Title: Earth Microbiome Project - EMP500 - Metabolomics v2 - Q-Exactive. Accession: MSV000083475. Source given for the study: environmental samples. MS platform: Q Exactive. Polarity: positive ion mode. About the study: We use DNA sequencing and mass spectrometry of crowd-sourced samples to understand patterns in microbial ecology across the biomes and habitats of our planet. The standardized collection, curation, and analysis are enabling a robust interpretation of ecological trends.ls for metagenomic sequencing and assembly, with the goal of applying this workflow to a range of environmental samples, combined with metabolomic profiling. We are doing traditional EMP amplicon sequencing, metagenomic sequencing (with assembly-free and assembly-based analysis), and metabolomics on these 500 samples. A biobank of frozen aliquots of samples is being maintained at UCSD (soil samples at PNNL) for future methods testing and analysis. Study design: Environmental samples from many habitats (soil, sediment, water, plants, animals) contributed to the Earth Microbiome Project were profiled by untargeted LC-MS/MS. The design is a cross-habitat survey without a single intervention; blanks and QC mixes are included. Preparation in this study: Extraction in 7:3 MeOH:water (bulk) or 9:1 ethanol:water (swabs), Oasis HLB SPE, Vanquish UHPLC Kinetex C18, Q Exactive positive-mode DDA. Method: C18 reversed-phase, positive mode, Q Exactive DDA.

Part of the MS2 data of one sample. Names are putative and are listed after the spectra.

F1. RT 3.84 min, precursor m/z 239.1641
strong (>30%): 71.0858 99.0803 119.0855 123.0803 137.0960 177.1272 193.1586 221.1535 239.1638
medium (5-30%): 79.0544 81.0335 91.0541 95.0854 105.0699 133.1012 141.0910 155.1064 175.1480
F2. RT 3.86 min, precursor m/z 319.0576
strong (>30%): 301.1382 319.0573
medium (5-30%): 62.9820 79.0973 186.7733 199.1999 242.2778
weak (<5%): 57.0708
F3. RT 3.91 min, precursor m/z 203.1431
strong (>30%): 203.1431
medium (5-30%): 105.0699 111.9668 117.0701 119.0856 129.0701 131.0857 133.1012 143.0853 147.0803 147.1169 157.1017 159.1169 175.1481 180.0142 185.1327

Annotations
F1 (239.1641): Composition C14H23O3+; not identified further. Estimated probability 1.00.
Fragment ions: m/z 239.1638 C14H23O3+ precursor; m/z 221.1535 C14H21O2+ (loss of H2O); m/z 193.1586 C13H21O+ (loss of CH2O2); m/z 177.1272 C12H17O+ (loss of C2H6O2); m/z 175.1480 C13H19+ (loss of CH2O2 + H2O); m/z 155.1064 C9H15O2+ (loss of C5H8O); m/z 141.0910 C8H13O2+ (loss of C6H10O); m/z 137.0960 C9H13O+; m/z 133.1012 C10H13+; m/z 123.0803 C8H11O+; m/z 119.0855 C9H11+; m/z 105.0699 C8H9+; m/z 99.0803 C6H11O+; m/z 95.0854 C7H11+; m/z 91.0541 C7H7+; m/z 81.0335 C5H5O+; m/z 79.0544 C6H7+; m/z 71.0858 C5H11+
F2 (319.0576): Unknown.
F3 (203.1431): Composition C14H19O+; not identified further. Estimated probability 1.00.
Fragment ions: m/z 203.1431 C14H19O+ precursor; m/z 185.1327 C14H17+ (loss of H2O); m/z 175.1481 C13H19+ (loss of CO); m/z 159.1169 C12H15+ (loss of C2H4O); m/z 157.1017 C12H13+ (loss of C2H6O); m/z 147.1169 C11H15+ (loss of C3H4O); m/z 147.0803 C10H11O+ (loss of C4H8); m/z 143.0853 C11H11+ (loss of C3H8O); m/z 133.1012 C10H13+ (loss of C4H6O); m/z 131.0857 C10H11+ (loss of C4H8O); m/z 129.0701 C10H9+ (loss of C4H10O); m/z 119.0856 C9H11+ (loss of C5H8O); m/z 117.0701 C9H9+ (loss of C5H10O); m/z 105.0699 C8H9+ (loss of C6H10O)
